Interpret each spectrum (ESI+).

{"spectrum": "F1", "precMz": 388.2862, "z": "1+", "x": [335.2364,370.2716,353.2492,352.2625,388.2817,336.2351,317.2270,371.2592,372.2753,354.2613,270.1880,293.2085,337.2404,318.2280,105.0692,338.2126,119.0863,278.1058,386.2395,275.1744,100.0727,143.0858,107.0738,355.2346,307.2396,310.2124,325.2599,91.0507,312.2024,253.1661,279.1284,319.2330,265.1646,311.2147,334.9520,109.0937], "abundance": [100,45,44,29,27,25,19,17,16,11,5,5,5,5,4,4,3,3,3,3,3,3,2,2,2,2,2,2,2,2,2,2,2,2,2,1], "annotation": ["C24H31O+ loss of 2 H2O + NH3","C24H36NO2+ loss of H2O","C24H33O2+ loss of H2O + NH3","C24H34NO+ loss of 2 H2O","C24H38NO3+ precursor","C23H30NO+ loss of CH8O2","C24H29+ loss of H9NO3","C24H35O3+ loss of NH3","","","C18H24NO+","C18H29O3+ loss of C6H9N","","","C8H9+","","","","","","","","","","","","","","","","","","","","",""]}
Annotation: Ion formula C24H38NO3+; adduct and structure open. Class: Steroids and steroid derivatives. RT 13.1 min.

{"spectrum": "F2", "precMz": 465.3342, "z": "1+", "x": [411.2993,394.2723,337.2523,412.2924,429.3099,395.2752,319.2401,338.2532,366.2771,430.3108,105.0644,413.2928,107.0805,295.2174,355.2578,293.2194,119.0838,320.2428,114.0516,131.0839,291.1739,447.3242,367.2802,133.0995,396.2783,109.0969,311.2280,91.0487,117.0655,145.0990,95.0821,309.2373,143.0852,339.2602,431.3113,147.1160], "abundance": [100,91,75,46,36,22,20,19,15,10,9,9,7,6,6,5,5,5,5,4,4,4,4,3,3,3,2,2,2,2,2,2,2,2,2,2], "annotation": ["C26H39N2O2+ loss of 3 H2O","C26H36NO2+ loss of H9NO3","","","C26H41N2O3+ loss of 2 H2O","","","","","","C3H9N2O2+","","C3H11N2O2+","","C19H35N2O4+","","C9H11+","","","C10H11+","","","","","","","","","","","","","","","",""]}
Annotation: C26H45N2O5+; most likely C26H44N2O5 as [M+H]+. No structure assigned. Class: Steroids and steroid derivatives. RT 13.5 min.
Chance of each structure for C26H44N2O5 [M+H]+: CC(CCC(=O)NCC(N)=O)C1CCC2C3C(O)CC4CC(O)CCC4(C)C3CC(O)C12C (in silico) (0.16) | none of these (0.84)

{"spectrum": "F3", "precMz": 466.2309, "z": "1+", "x": [345.1535,155.0708,277.1277,363.1636,259.1182,173.0818,364.1675,327.1351,346.1575,278.1294,431.1978,260.1230,105.0567,417.2454,87.0364,241.1068,120.0734,129.1073,431.3219,464.2787,411.2905,394.2687,156.0782,131.0647,449.1878,292.2178,392.2572,337.2533,347.1644,191.1035,157.1297,429.3109,107.0872,355.2741,132.0440,310.1037], "abundance": [100,94,80,52,39,23,14,13,11,11,8,6,6,6,6,6,5,5,4,4,4,4,4,4,4,4,4,4,3,3,3,3,3,3,3,2], "annotation": ["C16H25O8+","C8H11O3+","C12H21O7+","C16H27O9+","C12H19O6+","C8H13O4+","","","","","","","","","","C12H17O5+","","","","","","","","","","","","","","","","","","","",""]}
Annotation: C20H36NO11+; most likely C20H32O11 as [M+NH4]+. No structure assigned. Class: Carboxylic acids and derivatives. RT 13.9 min.
Chance of each structure for C20H32O11 [M+NH4]+: CC(O)CC(=O)OC(C)CC(=O)OC(C)CC(=O)OC(C)CC(=O)OC(C)CC(=O)O (0.38) | none of these (0.62)

{"spectrum": "F4", "precMz": 317.1870, "z": "1+", "x": [299.1752,300.1759,271.1808,272.1801,120.0387,263.1959,301.1619,105.0617,282.1365,118.0511,144.0373,160.0625,107.0838,297.2276], "abundance": [100,26,14,4,3,3,2,2,2,1,1,1,1,1], "annotation": ["C18H23N2O2+ loss of H2O","","C17H23N2O+ loss of CH2O2","","","","","","","","","","",""]}
Annotation: C18H25N2O3+; most likely C18H24N2O3 as [M+H]+. No structure assigned. RT 14.1 min.

{"spectrum": "F5", "precMz": 328.2498, "z": "1+", "x": [275.1997,293.2133,310.2391,292.2287,276.2027,105.0683,257.1927,274.2159,294.2153,107.0823,119.0825,311.2341,95.0809,125.0938,91.0479,93.0631,131.0824,117.0674,109.0990,111.0790,97.0649,135.1140,277.2120,258.1946,103.0491,145.0959,121.0802,113.0564,155.1045,116.0523,133.1013,295.2069,99.0745,120.0462,159.1121,118.0676], "abundance": [100,53,39,37,25,21,13,13,10,10,9,9,8,8,7,7,7,6,5,4,3,3,2,2,2,2,2,2,2,2,2,2,2,1,1,1], "annotation": ["C18H27O2+ loss of 2 H2O + NH3","C18H29O3+ loss of H2O + NH3","C18H32NO3+ loss of H2O","C18H30NO2+ loss of 2 H2O","","C8H9+","C18H25O+ loss of H9NO3","C18H28NO+ loss of 3 H2O","","","","","","","","","","","","","","","","","","","","","","","","","","","",""]}
Annotation: Ion formula C18H34NO4+; adduct and structure open. RT 14.2 min.

{"spectrum": "F6", "precMz": 408.3137, "z": "1+", "x": [354.2804,337.2532,355.2806,319.2419,372.2896,338.2567,105.0674,119.0817,100.0703,107.0826,356.2824,373.2903,320.2424,145.1008,143.0866,131.0831,295.2255,133.0993,157.1028,121.0971,109.0948,117.0668,95.0803,91.0486,159.1140,336.2666,147.1171,93.0638,129.0660,135.1130,339.2605,293.2320,309.2473,390.2991,312.2355], "abundance": [100,57,29,20,16,14,10,8,6,6,5,4,4,4,3,3,3,3,3,3,3,2,2,2,2,2,2,2,1,1,1,1,1,1,1], "annotation": ["C24H36NO+ loss of 3 H2O","C24H33O+ loss of H9NO3","C21H39O4+ loss of C3H3N","C24H31+ loss of H11NO4","C24H38NO2+ loss of 2 H2O","","","","","","","","","","","","","","","","","","","","","","","","","","","","","",""]}
Annotation: C24H42NO4+; most likely C24H41NO4 as [M+H]+. No structure assigned. Class: Steroids and steroid derivatives. RT 14.4 min.
Chance of each structure for C24H41NO4 [M+H]+: CC(CCC(N)=O)C1CCC2C3C(O)CC4CC(O)CCC4(C)C3CC(O)C12C (0.17) | CC(CCC(N)=O)C1CCC2C3C(O)C(O)C4CC(O)CCC4(C)C3CCC12C (in silico) (0.03) | none of these (0.80)

{"spectrum": "F7", "precMz": 815.6188, "z": "1+", "x": [408.3110,409.3143,354.2794,355.2821,337.2531,372.2894,338.2573,373.2928,390.2997,319.2416,815.6134,391.3029,410.3175,320.2449,356.2841,100.0717,374.2921,339.2564,295.2251,392.3044,321.2489,411.3138,293.2285,107.0841,296.2315,159.1174], "abundance": [100,68,64,37,36,34,22,20,18,13,13,12,12,8,5,5,3,3,2,2,1,1,1,1,1,1], "annotation": ["C24H42NO4+","","C24H36NO+","C21H39O4+","C24H33O+","C24H38NO2+","","","C24H40NO3+","","C48H83N2O8+ precursor","","","C16H34NO5+","","","","","","","","","","","",""]}
Annotation: Ion formula C48H83N2O8+; adduct and structure open. RT 14.4 min.

{"spectrum": "F8", "precMz": 354.2810, "z": "1+", "x": [354.2779,337.2530,319.2435,338.2578,105.0662,320.2442,295.2211,100.0729,293.2238,91.0511,107.0825,119.0807,121.0969,339.2442,309.2559,95.0796,145.0953,109.0996,104.0535,310.2691,296.2343,321.2520,96.0758,260.1966,294.2210,263.1660,300.2328,263.0949,283.2199,278.2112,291.2020,115.0458,336.2487,157.1052,133.1113,279.2247], "abundance": [100,64,22,14,10,7,6,5,5,4,4,4,4,4,3,2,2,2,2,2,2,1,1,1,1,1,1,1,1,1,1,1,1,1,1,1], "annotation": ["C24H36NO+ precursor","C24H33O+ loss of NH3","C24H31+ loss of H2O + NH3","","","","","","C22H29+ loss of C2H7NO","","","","","","C23H33+ loss of CH3NO","","","","","","","","","","","","","","","","","","","","",""]}
Annotation: Ion formula C24H36NO+; adduct and structure open. This ion alone may not settle the call. RT 14.4 min.

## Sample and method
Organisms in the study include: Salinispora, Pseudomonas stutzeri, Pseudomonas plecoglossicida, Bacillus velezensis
Mass spectrometer: micrOTOF-Q II
Preparation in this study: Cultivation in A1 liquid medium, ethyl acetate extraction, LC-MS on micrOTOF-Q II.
Extract: ethyl acetate
Medium: A1 liquid medium
Material: culture extract
Dataset: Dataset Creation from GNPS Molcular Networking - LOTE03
Tags: Marine, Bacteria
